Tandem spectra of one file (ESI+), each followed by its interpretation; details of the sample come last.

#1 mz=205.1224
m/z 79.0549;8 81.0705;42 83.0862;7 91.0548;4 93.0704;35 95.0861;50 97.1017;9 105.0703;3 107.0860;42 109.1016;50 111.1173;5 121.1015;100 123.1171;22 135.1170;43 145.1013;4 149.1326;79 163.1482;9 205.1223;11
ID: The ion is C13H17O2+. Eluted at 476 s.

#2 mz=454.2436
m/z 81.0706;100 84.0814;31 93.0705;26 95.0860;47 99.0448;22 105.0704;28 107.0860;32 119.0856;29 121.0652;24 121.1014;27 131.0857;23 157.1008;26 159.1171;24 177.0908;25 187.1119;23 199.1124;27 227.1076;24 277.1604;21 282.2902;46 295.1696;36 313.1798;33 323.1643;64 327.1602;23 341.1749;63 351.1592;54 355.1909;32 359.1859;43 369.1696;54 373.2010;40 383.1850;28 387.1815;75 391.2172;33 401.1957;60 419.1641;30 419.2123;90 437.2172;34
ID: Main product ions: 387.1815 C22H27O6+, 323.1643 C21H23O3+, 81.0706 C6H9+. The ion is C23H36NO8+. Eluted at 475 s.

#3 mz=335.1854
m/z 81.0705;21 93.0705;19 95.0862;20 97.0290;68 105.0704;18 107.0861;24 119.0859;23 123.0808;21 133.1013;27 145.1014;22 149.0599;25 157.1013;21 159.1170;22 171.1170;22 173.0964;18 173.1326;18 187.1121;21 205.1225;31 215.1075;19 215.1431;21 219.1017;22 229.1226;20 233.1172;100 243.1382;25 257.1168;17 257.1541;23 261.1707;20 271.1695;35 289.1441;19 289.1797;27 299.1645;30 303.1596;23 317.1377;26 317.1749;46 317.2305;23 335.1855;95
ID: Peaks explained: 317.1749 C19H25O4+, 233.1172 C14H17O3+, 97.0290 C5H5O2+. The ion is C19H27O5+. Eluted at 476 s.

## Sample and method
Source given for the study: environmental samples
MS platform: Q Exactive
Preparation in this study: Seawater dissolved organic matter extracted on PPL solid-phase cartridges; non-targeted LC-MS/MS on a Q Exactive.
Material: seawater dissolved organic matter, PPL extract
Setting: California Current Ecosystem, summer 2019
Extract: PPL solid-phase extraction
Study: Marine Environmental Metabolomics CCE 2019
